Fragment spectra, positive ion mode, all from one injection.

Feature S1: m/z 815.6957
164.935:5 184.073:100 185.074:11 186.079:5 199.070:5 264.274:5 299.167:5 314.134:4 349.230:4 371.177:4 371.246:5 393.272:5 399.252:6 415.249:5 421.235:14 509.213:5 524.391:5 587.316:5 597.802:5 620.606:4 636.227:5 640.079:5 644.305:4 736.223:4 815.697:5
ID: sphingomyelin; SM 42:1;O2; C47H95N2O6P; [M+H]+. Retention 430 s.

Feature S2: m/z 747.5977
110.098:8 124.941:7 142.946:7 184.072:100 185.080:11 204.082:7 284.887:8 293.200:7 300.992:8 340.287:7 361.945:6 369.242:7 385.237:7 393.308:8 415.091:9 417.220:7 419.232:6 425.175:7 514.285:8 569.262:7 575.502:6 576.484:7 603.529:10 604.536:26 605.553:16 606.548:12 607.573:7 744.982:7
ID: No annotation. Retention 456 s.

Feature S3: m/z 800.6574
80.047:9 135.045:6[C8H7O2+] 155.183:7 184.073:100 184.117:9 252.268:10[C17H34N+] 262.909:8 264.268:15[C18H34N+] 265.270:11 281.945:8 297.241:8[C18H33O3+] 298.242:7 369.299:7[C22H41O4+] 385.229:7 406.112:7 407.271:7 435.235:7 442.205:6 473.181:8 501.233:7 534.329:8 537.515:8 590.586:8[C39H76NO2+] 602.585:33[C40H76NO2+ (loss of C6H15O5P)] 603.587:9 782.661:12 785.650:8 798.540:6
ID: Level 3: PC O-38:2 | C46H90NO7P | [M+H]+. Sum composition; the individual chains are not resolved. Retention 472 s.

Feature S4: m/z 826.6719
95.086:9[C7H11+] 184.073:100 204.079:8[C8H15NO3P+] 247.233:9 253.277:10 264.267:17[C18H34N+] 267.287:8 279.168:9 291.233:8[C19H31O2+] 308.294:9[C20H38NO+] 431.258:8 455.185:10 495.277:9 511.352:9[C29H52O5P+] 530.517:8 533.098:8 533.713:10 551.521:14 616.609:9 628.595:13 629.610:14 642.573:8 647.621:11 687.618:9 689.642:18[C45H85O4+ (loss of C3H8NO3P)] 725.560:13 811.669:8 822.643:10
ID: ether phosphatidylcholine; PC O-40:3; C48H92NO7P; [M+H]+. Retention 476 s.

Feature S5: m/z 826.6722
86.097:6[C5H12N+] 121.102:7[C9H13+] 127.112:7[C8H15O+] 184.073:100 185.072:9 252.269:9[C17H34N+] 264.269:24[C18H34N+] 265.269:9 266.281:9 273.120:6 282.281:6 318.219:6[C16H33NO3P+] 338.350:5 352.252:6 616.607:7 628.599:33 629.611:14 646.610:12[C42H80NO3+ (loss of C6H13O4P)] 647.615:7[C46H79O+ (loss of C2H14NO6P)] 648.628:7[C42H82NO3+ (loss of C6H11O4P)] 655.610:6 689.649:7 808.670:13 809.716:6 822.633:12 822.672:8 823.654:7 823.696:6
ID: [M+H]+ of PC O-40:3, C48H92NO7P (rule-based lipid annotation). Retention 506 s.

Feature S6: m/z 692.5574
86.100:14 97.099:11 111.119:15 122.027:11 166.089:9 183.917:10 184.072:100 185.078:11 186.071:26 225.129:12[C16H17O+] 254.241:9 268.046:11 281.279:13 282.283:9 291.275:10 302.155:12 311.136:12 313.275:12[C19H37O3+] 321.220:12 337.194:13 351.253:11[C21H35O4+] 405.957:11 406.345:12[C22H49NO3P+] 408.279:10 522.227:10 548.539:10[C36H70NO2+ (loss of C2H9O5P)] 550.534:11 582.011:9
ID: ether phosphatidylcholine; PC O-30:0; C38H78NO7P; [M+H]+. Retention 531 s.

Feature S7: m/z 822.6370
114.129:8 121.100:6[C9H13+] 124.996:12 180.195:7 184.072:100 185.077:15 186.077:9 262.200:6[C13H28NO4+] 264.267:13[C18H34N+] 297.296:6 317.114:6[C14H22O6P+] 474.505:7[C33H64N+] 477.357:6 482.533:10 494.562:15 508.571:11 509.543:9 523.436:7 523.594:9 573.480:6 579.529:6 613.599:6 642.581:8[C42H76NO3+ (loss of C6H13O4P)] 761.581:10[C46H82O6P+ (loss of C2H7NO)] 762.582:7[C45H81NO6P+ (loss of C3H8O)] 766.580:8 800.676:7 822.644:16[C48H89NO7P+ (precursor)]
ID: Level 3: PC O-40:5 | C48H88NO7P | [M+H]+. Retention 590 s.

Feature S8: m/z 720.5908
95.084:11 106.063:10 109.094:10 127.149:11[C9H19+] 147.117:13[C11H15+] 153.129:10 181.042:12 184.073:100 185.076:14 185.098:11 239.240:14 249.258:12[C18H33+] 265.252:15[C18H33O+] 280.966:11 296.297:10 305.205:11 313.286:11[C23H37+] 339.297:12 341.309:11[C24H39N+•] 454.511:10 480.554:13 494.567:17[C34H72N+] 522.592:14 577.515:56[C37H69O4+ (loss of C3H14NO3P)] 578.526:45[C33H73NO4P+ (loss of C7H10O3)] 606.563:13 718.814:51 720.595:21[C40H83NO7P+ (precursor)]
ID: [M+H]+ of PC O-32:0, C40H82NO7P (rule-based lipid annotation). Retention 715 s.

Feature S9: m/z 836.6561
87.961:11 109.101:8[C8H13+] 124.084:9 125.007:10 125.083:10 154.931:10 184.072:73 184.100:8 205.104:10 227.197:8 264.161:9[C15H22NO3+] 264.265:20 271.149:9[C21H19+] 307.335:8[C22H43+] 355.064:9 454.491:16 482.527:13[C32H68NO+] 483.550:8 494.564:10[C34H72N+] 495.568:10 522.595:8[C36H76N+] 577.524:10[C40H67NO+•] 632.622:8 660.632:9 708.454:9 712.783:8 833.476:12 836.655:100[C49H91NO7P+ (precursor)]
ID: The ion is best explained as C49H91NO7P+. Retention 719 s.

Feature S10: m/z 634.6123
95.083:9 97.062:6 97.101:8[C7H13+] 107.087:9 121.063:7 124.086:10 130.156:6 138.102:7 139.033:8 139.144:7 173.083:8 185.005:7 233.178:7 237.113:6 250.254:7[C17H32N+] 252.269:16[C17H34N+] 264.268:100[C18H34N+] 265.268:14 268.267:6 268.302:11 269.292:7 282.281:15[C18H36NO+] 299.263:7 347.242:7 616.593:7 618.614:8 632.581:12 632.615:8
ID: Lipid: Cer 18:1;O2/23:1 (C41H79NO3, [M+H]+). Retention 735 s.

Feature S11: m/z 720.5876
95.092:16 125.070:15 132.098:18 132.118:14 151.078:17 178.117:19 184.073:100 208.133:15[C12H18NO2+] 209.230:15 223.182:18 230.137:15[C11H20NO4+] 298.212:15[C13H33NO4P+] 351.248:15 469.540:16 480.507:15 482.531:27[C32H68NO+] 494.564:38[C34H72N+] 495.566:26 509.588:18 522.601:16 577.521:56[C37H69O4+ (loss of C3H14NO3P)] 578.528:35[C33H73NO4P+ (loss of C7H10O3)] 579.554:18 691.956:16 699.737:15 718.471:14 718.821:63 720.583:19[C40H83NO7P+ (precursor)]
ID: ether phosphatidylcholine; PC O-32:0; C40H82NO7P; [M+H]+. Only the total of carbons and double bonds is known. Retention 749 s.

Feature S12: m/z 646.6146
81.967:6 83.083:6 121.061:8 123.115:6 124.083:11 137.074:8 137.106:10 140.107:6[C8H14NO+] 171.010:5 184.074:5 197.183:5 252.268:13[C17H34N+] 262.252:10[C18H32N+] 263.254:7 264.269:100[C18H34N+] 264.320:6 265.274:17 280.262:5[C18H34NO+] 282.278:21[C18H36NO+] 349.190:8 467.955:5 505.300:5 598.593:7[C41H76NO+ (loss of CH4O2)] 612.606:6 628.603:10[C42H78NO2+ (loss of H2O)] 630.611:7 644.530:7 644.595:28
ID: Lipid: Cer 18:1;O2/24:2 (C42H79NO3, [M+H]+). Retention 784 s.

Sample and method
Acquired on: maXis
Study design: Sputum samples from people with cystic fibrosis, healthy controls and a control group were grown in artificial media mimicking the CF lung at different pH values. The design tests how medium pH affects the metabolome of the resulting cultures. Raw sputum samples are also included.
Run type: blank
Project: WinCF pH Experiments
